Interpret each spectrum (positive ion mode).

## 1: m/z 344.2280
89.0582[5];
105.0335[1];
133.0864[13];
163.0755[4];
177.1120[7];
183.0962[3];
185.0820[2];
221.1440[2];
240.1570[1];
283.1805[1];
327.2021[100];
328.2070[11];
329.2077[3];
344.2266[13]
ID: Best structure, with high confidence: heptaethylene glycol, OCCOCCOCCOCCOCCOCCOCCO (C14H30O8, [M+NH4]+). Class: Organooxygen compounds. Estimated probability 0.96. It comes off at 93 s.
Structure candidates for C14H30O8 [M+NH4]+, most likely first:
- heptaethylene glycol, OCCOCCOCCOCCOCCOCCOCCO, p=0.96
- not listed, p=0.04
Fragment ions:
- 133.0864 C6H13O3+ (*CCOCCOCCO)
- 163.0755 C10H11O2+
- 177.1120 C8H17O4+ (*CCOCCOCCOCCO)
- 327.2021 C14H31O8+ (loss of NH3)
- 344.2266 C14H34NO8+ precursor

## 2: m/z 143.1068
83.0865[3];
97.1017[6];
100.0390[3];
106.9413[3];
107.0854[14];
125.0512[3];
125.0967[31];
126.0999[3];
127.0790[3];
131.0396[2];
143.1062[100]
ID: C8H15O2+; most likely C8H14O2 as [M+H]+. No structure assigned. Class: Lactones. Estimated probability 0.95. It comes off at 93 s.
Structure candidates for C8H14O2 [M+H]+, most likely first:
- CCCC1CCCC(=O)O1, p=0.23
- gamma-Octanolactone, CCCCC1CCC(=O)O1, p=0.12
- not listed, p=0.65
Fragment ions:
- 83.0865 C6H11+ (loss of C2H4O2)
- 97.1017 C7H13+ (loss of CH2O2)
- 107.0854 C8H11+ (loss of 2 H2O)
- 125.0967 C8H13O+ (loss of H2O)
- 143.1062 C8H15O2+ precursor

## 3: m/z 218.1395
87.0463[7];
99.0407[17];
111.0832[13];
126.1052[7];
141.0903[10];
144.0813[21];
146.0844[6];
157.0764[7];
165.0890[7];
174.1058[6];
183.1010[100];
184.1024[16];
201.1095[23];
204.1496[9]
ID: The ion is C10H20NO4+. Estimated probability 0.96. It comes off at 112 s.
Fragment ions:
- 141.0903 C8H13O2+ (loss of C2H7NO2)
- 183.1010 C10H15O3+ (loss of H2O + NH3)

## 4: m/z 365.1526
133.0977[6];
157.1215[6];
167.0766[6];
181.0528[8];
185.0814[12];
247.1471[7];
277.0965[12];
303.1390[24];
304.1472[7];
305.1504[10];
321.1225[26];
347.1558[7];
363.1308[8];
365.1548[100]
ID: Unknown. It comes off at 119 s.

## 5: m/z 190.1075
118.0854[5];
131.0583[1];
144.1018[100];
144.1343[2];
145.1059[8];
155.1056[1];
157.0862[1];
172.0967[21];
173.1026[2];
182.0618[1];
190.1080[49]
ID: The ion is C8H16NO4+. Class: Carboxylic acids and derivatives. Estimated probability 1.00. It comes off at 123 s.
Fragment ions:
- 118.0854 C5H12NO2+ (loss of C3H4O2)
- 144.1018 C7H14NO2+ (loss of CH2O2)
- 172.0967 C8H14NO3+ (loss of H2O)
- 190.1080 C8H16NO4+ precursor

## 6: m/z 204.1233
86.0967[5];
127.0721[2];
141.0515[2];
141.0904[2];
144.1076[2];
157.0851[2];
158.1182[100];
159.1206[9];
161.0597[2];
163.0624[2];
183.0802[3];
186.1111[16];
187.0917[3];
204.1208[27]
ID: The ion is C9H18NO4+. Class: Carboxylic acids and derivatives. Estimated probability 0.92. It comes off at 156 s.
Fragment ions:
- 86.0967 C5H12N+
- 158.1182 C8H16NO2+ (loss of CH2O2)
- 186.1111 C9H16NO3+ (loss of H2O)
- 204.1208 C9H18NO4+ precursor

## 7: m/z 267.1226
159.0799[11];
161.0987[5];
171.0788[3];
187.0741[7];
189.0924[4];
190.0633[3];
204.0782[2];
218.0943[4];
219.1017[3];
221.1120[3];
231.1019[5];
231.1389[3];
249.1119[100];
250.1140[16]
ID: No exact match. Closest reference: Citrinin, CC1=c2c(C)c(O)c(C(=O)O)c(O)c2=COC1C ([M+H]+ 251.0914), shifted by +16.0313 (+CH4). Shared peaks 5, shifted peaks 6. That gives C14H18O5 ([M+H]+). The link is tentative. It comes off at 166 s.
Fragment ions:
- 159.0799 C11H11O+
- 187.0741 C12H11O2+ (loss of C2H8O3)
- 219.1017 C13H15O3+ (loss of CH4O2)
- 231.1019 C14H15O3+ (loss of 2 H2O)
- 249.1119 C14H17O4+ (loss of H2O)

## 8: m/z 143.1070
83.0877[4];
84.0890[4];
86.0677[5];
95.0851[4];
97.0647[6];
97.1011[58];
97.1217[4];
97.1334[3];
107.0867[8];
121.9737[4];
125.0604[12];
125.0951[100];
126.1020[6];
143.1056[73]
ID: C8H15O2+; most likely C8H14O2 as [M+H]+. No structure assigned. Class: Lactones. Estimated probability 0.96. It comes off at 167 s.
Structure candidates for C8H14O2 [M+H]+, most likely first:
- CCCC1CCCC(=O)O1, p=0.21
- gamma-Octanolactone, CCCCC1CCC(=O)O1, p=0.12
- not listed, p=0.67
Fragment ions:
- 97.0647 C6H9O+ (loss of C2H6O)
- 97.1011 C7H13+ (loss of CH2O2)
- 107.0867 C8H11+ (loss of 2 H2O)
- 125.0951 C8H13O+ (loss of H2O)
- 143.1056 C8H15O2+ precursor

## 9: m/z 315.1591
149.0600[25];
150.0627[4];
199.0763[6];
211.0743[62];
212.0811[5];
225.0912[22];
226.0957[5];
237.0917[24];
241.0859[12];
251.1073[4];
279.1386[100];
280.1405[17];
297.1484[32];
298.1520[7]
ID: The ion is C19H23O4+. Estimated probability 1.00. It comes off at 170 s.
Fragment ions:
- 149.0600 C9H9O2+
- 199.0763 C13H11O2+
- 211.0743 C14H11O2+
- 225.0912 C15H13O2+ (loss of C4H10O2)
- 237.0917 C16H13O2+ (loss of C3H10O2)
- 241.0859 C15H13O3+ (loss of C4H10O)
- 251.1073 C17H15O2+ (loss of C2H8O2)
- 279.1386 C19H19O2+ (loss of 2 H2O)
- 297.1484 C19H21O3+ (loss of H2O)

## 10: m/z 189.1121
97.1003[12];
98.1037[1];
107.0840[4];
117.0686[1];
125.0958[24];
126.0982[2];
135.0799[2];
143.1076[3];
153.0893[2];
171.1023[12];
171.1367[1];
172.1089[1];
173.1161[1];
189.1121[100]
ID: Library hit: Azelaic acid; C9H16O4; [M+H]+; O=C(O)CCCCCCCC(=O)O. Lipid shorthand: FA 9:1;O2. Belongs to Fatty Acyls. It comes off at 191 s.
Fragment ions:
- 97.1003 C7H13+ (loss of C2H4O4)
- 125.0958 C8H13O+ (loss of CH2O2 + H2O)
- 135.0799 C9H11O+ (loss of 3 H2O)
- 143.1076 C8H15O2+ (loss of CH2O2)
- 171.1023 C9H15O3+ (loss of H2O)
- 189.1121 C9H17O4+ precursor

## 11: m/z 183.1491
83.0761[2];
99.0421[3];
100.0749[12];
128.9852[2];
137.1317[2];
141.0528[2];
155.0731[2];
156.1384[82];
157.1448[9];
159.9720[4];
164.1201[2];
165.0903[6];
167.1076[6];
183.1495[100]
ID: C10H19N2O+; most likely C10H18N2O as [M+H]+. No structure assigned. Estimated probability 0.95. It comes off at 198 s.
Fragment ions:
- 100.0749 C5H10NO+ (loss of C5H9N)
- 156.1384 C9H18NO+ (loss of HCN)
- 183.1495 C10H19N2O+ precursor

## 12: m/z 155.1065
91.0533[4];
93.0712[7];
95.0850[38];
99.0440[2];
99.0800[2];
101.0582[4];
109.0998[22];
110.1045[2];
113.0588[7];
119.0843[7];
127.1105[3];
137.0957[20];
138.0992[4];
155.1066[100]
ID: The ion is C9H15O2+. Estimated probability 1.00. It comes off at 221 s.
Fragment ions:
- 91.0533 C7H7+ (loss of C2H8O2)
- 95.0850 C7H11+ (loss of C2H4O2)
- 99.0440 C5H7O2+ (loss of C4H8)
- 99.0800 C6H11O+ (loss of C3H4O)
- 109.0998 C8H13+ (loss of CH2O2)
- 113.0588 C6H9O2+ (loss of C3H6)
- 119.0843 C9H11+ (loss of 2 H2O)
- 127.1105 C8H15O+ (loss of CO)
- 137.0957 C9H13O+ (loss of H2O)
- 155.1066 C9H15O2+ precursor

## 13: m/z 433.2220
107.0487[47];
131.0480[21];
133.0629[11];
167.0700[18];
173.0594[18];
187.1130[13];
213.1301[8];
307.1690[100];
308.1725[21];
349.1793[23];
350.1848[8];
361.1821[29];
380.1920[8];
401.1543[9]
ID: C24H33O7+; most likely C24H32O7 as [M+H]+. No structure assigned. Estimated probability 0.94. It comes off at 227 s.
Fragment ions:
- 107.0487 C7H7O+
- 131.0480 C9H7O+
- 167.0700 C9H11O3+
- 173.0594 C11H9O2+
- 187.1130 C13H15O+
- 307.1690 C21H23O2+
- 349.1793 C23H25O3+ (loss of CH8O4)
- 361.1821 C24H25O3+ (loss of H8O4)

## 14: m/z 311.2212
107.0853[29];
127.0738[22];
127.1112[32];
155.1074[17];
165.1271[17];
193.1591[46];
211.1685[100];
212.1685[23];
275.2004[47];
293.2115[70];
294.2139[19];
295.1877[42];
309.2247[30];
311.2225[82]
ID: The ion is C18H31O4+. Estimated probability 0.99. It comes off at 232 s.
Fragment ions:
- 107.0853 C8H11+
- 127.1112 C8H15O+
- 155.1074 C9H15O2+
- 165.1271 C11H17O+
- 193.1591 C13H21O+
- 211.1685 C13H23O2+
- 275.2004 C18H27O2+ (loss of 2 H2O)
- 293.2115 C18H29O3+ (loss of H2O)
- 311.2225 C18H31O4+ precursor

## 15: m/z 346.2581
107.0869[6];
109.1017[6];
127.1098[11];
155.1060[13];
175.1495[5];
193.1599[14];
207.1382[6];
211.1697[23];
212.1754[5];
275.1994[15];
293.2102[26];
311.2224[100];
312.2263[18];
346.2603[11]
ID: C18H36NO5+; most likely C18H32O5 as [M+NH4]+. No structure assigned. Estimated probability 0.98. It comes off at 236 s.
Fragment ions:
- 109.1017 C8H13+
- 155.1060 C9H15O2+
- 211.1697 C13H23O2+
- 275.1994 C18H27O2+ (loss of H9NO3)
- 293.2102 C18H29O3+ (loss of 2 H2O + NH3)
- 311.2224 C18H31O4+ (loss of H2O + NH3)
- 346.2603 C18H36NO5+ precursor

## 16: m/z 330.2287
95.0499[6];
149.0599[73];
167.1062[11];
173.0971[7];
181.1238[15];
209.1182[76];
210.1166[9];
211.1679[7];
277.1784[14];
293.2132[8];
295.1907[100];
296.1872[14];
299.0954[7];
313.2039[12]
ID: C17H32NO5+; most likely C17H28O5 as [M+NH4]+. No structure assigned. Estimated probability 0.93. It comes off at 238 s.
Fragment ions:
- 95.0499 C6H7O+
- 149.0599 C9H9O2+
- 167.1062 C10H15O2+
- 173.0971 C12H13O+
- 211.1679 C13H23O2+
- 277.1784 C17H25O3+ (loss of 2 H2O + NH3)
- 295.1907 C17H27O4+ (loss of H2O + NH3)
- 296.1872 C16H26NO4+ (loss of CH6O)

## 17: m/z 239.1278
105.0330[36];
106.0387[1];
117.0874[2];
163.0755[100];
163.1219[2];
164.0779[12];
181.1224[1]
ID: C13H19O4+; most likely C13H18O4 as [M+H]+. No structure assigned. Class: Benzene and substituted derivatives. Estimated probability 1.00. It comes off at 250 s.
Structure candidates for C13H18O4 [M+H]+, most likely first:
- 1-(2-hydroxypropoxy)propan-2-yl benzoate, CC(O)COCC(C)OC(=O)c1ccccc1, p=0.30
- 3-(3-hydroxypropoxy)propyl benzoate, O=C(OCCCOCCCO)c1ccccc1, p=0.12
- 2-(2-hydroxypropoxy)propyl benzoate, CC(O)COC(C)COC(=O)c1ccccc1, p=0.06
- 1-(1-hydroxypropan-2-yloxy)propan-2-yl benzoate, CC(CO)OCC(C)OC(=O)c1ccccc1, p=0.06
- 2-(1-hydroxypropan-2-yloxy)propyl benzoate, CC(CO)OC(C)COC(=O)c1ccccc1, p=0.03
- not listed, p=0.43
Fragment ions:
- 105.0330 C7H5O+
- 163.0755 C10H11O2+ (loss of C3H8O2)

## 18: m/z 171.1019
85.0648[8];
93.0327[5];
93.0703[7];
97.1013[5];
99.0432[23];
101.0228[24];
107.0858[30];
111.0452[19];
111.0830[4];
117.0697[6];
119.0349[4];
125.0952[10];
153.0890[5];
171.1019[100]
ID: The ion is C9H15O3+. Estimated probability 1.00. It comes off at 251 s.
Fragment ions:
- 85.0648 C5H9O+ (loss of C4H6O2)
- 93.0327 C6H5O+ (loss of C3H10O2)
- 93.0703 C7H9+ (loss of C2H6O3)
- 97.1013 C7H13+ (loss of C2H2O3)
- 99.0432 C5H7O2+ (loss of C4H8O)
- 101.0228 C4H5O3+ (loss of C5H10)
- 107.0858 C8H11+ (loss of CH2O2 + H2O)
- 111.0452 C6H7O2+ (loss of C3H8O)
- 117.0697 C9H9+ (loss of 3 H2O)
- 125.0952 C8H13O+ (loss of CH2O2)
- 171.1019 C9H15O3+ precursor

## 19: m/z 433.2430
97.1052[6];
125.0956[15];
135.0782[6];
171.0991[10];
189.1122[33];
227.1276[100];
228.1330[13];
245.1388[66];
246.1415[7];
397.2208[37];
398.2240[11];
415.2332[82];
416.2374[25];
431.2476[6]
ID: Tentative composition C21H37O9+. It comes off at 274 s.
Fragment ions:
- 125.0956 C8H13O+
- 189.1122 C9H17O4+
- 227.1276 C12H19O4+
- 245.1388 C12H21O5+
- 397.2208 C21H33O7+ (loss of 2 H2O)
- 415.2332 C21H35O8+ (loss of H2O)

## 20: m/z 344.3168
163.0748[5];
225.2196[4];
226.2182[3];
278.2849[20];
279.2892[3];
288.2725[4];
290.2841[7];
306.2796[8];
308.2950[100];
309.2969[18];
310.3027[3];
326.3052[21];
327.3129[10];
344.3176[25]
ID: C20H42NO3+; most likely C20H41NO3 as [M+H]+. No structure assigned. Estimated probability 0.97. It comes off at 341 s.
Fragment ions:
- 225.2196 C15H29O+
- 278.2849 C19H36N+ (loss of CH6O3)
- 290.2841 C20H36N+ (loss of 3 H2O)
- 308.2950 C20H38NO+ (loss of 2 H2O)
- 326.3052 C20H40NO2+ (loss of H2O)
- 344.3176 C20H42NO3+ precursor

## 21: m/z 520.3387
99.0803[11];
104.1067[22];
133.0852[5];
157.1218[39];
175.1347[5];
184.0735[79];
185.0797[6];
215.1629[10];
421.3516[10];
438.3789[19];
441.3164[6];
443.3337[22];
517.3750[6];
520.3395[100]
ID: Lipid: LPC 18:2 (C26H50NO7P, [M+H]+). It comes off at 356 s.
Fragment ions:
- 99.0803 C6H11O+
- 104.1067 C5H14NO+
- 157.1218 C9H17O2+
- 184.0735 C5H15NO4P+
- 215.1629 C12H23O3+
- 520.3395 C26H51NO7P+ precursor

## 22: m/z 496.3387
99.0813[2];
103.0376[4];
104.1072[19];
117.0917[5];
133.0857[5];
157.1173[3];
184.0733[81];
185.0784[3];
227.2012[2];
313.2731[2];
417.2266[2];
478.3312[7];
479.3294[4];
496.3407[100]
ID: Fragments are those of a lysophosphatidylcholine. Mass fits LPC 16:0, C24H50NO7P, as [M+H]+. It comes off at 368 s.
Fragment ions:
- 104.1072 C5H14NO+
- 117.0917 C6H13O2+
- 184.0733 C5H15NO4P+
- 478.3312 C24H49NO6P+ (loss of H2O)
- 496.3407 C24H51NO7P+ precursor

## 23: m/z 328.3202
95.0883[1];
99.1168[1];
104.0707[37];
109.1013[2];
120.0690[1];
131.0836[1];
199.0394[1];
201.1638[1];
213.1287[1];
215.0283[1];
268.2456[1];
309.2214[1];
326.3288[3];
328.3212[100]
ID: The ion is C20H42NO2+. Estimated probability 0.99. It comes off at 372 s.
Fragment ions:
- 104.0707 C4H10NO2+
- 109.1013 C8H13+
- 328.3212 C20H42NO2+ precursor

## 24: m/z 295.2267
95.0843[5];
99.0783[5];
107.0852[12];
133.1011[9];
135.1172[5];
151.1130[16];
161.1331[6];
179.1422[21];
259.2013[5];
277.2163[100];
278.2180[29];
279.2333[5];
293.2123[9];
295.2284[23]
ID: C18H31O3+; most likely C18H30O3 as [M+H]+. No structure assigned. Estimated probability 0.93. It comes off at 382 s.
Fragment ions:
- 95.0843 C7H11+
- 107.0852 C8H11+
- 133.1011 C10H13+
- 135.1172 C10H15+
- 161.1331 C12H17+
- 179.1422 C12H19O+
- 277.2163 C18H29O2+ (loss of H2O)
- 295.2284 C18H31O3+ precursor

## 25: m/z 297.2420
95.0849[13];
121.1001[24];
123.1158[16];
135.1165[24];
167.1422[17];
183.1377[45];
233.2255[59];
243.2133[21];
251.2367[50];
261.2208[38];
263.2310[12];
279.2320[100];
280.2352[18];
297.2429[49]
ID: The ion is C18H33O3+. Estimated probability 1.00. It comes off at 404 s.
Fragment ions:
- 95.0849 C7H11+
- 121.1001 C9H13+
- 123.1158 C9H15+
- 135.1165 C10H15+
- 167.1422 C11H19O+
- 183.1377 C11H19O2+
- 233.2255 C17H29+ (loss of CH2O2 + H2O)
- 251.2367 C17H31O+ (loss of CH2O2)
- 261.2208 C18H29O+ (loss of 2 H2O)
- 279.2320 C18H31O2+ (loss of H2O)
- 297.2429 C18H33O3+ precursor

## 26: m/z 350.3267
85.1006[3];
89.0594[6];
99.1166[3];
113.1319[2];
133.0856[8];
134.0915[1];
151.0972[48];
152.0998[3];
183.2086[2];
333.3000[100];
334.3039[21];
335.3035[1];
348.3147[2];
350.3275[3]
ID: C19H44NO4+; most likely C19H40O4 as [M+NH4]+. No structure assigned. Class: Organooxygen compounds. Estimated probability 0.99. It comes off at 412 s.
Structure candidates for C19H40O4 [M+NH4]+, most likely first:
- 2-[2-(2-tridecoxyethoxy)ethoxy]ethanol, CCCCCCCCCCCCCOCCOCCOCCO, p=0.50
- 2-[2-[2-(11-methyldodecoxy)ethoxy]ethoxy]ethanol, CC(C)CCCCCCCCCCOCCOCCOCCO, p=0.08
- not listed, p=0.42
Fragment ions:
- 151.0972 C6H15O4+
- 333.3000 C19H41O4+ (loss of NH3)
- 350.3275 C19H44NO4+ precursor

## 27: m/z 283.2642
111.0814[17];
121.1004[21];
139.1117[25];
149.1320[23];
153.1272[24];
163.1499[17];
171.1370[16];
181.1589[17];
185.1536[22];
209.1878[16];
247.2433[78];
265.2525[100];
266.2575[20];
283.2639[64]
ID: The ion is C18H35O2+. Estimated probability 1.00. It comes off at 480 s.
Fragment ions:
- 111.0814 C7H11O+
- 121.1004 C9H13+
- 139.1117 C9H15O+
- 149.1320 C11H17+
- 153.1272 C10H17O+
- 171.1370 C10H19O2+
- 181.1589 C12H21O+
- 185.1536 C11H21O2+ (loss of C7H14)
- 247.2433 C18H31+ (loss of 2 H2O)
- 265.2525 C18H33O+ (loss of H2O)
- 283.2639 C18H35O2+ precursor

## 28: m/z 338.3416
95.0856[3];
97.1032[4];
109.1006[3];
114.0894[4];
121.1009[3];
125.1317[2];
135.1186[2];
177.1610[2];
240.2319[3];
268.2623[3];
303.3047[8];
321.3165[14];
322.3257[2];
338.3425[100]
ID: C22H44NO+; most likely C22H43NO as [M+H]+. No structure assigned. Class: Fatty Acyls. Estimated probability 0.96. It comes off at 527 s.
Fragment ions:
- 95.0856 C7H11+
- 109.1006 C8H13+
- 121.1009 C9H13+
- 125.1317 C9H17+
- 240.2319 C15H30NO+ (loss of C7H14)
- 268.2623 C17H34NO+ (loss of C5H10)
- 303.3047 C22H39+ (loss of H2O + NH3)
- 321.3165 C22H41O+ (loss of NH3)
- 338.3425 C22H44NO+ precursor

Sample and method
Source given for the study: Homo sapiens
Acquired on: maXis
Preparation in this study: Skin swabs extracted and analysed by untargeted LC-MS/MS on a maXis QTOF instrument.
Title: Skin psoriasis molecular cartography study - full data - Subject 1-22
Tags: Skin, Psoriasis
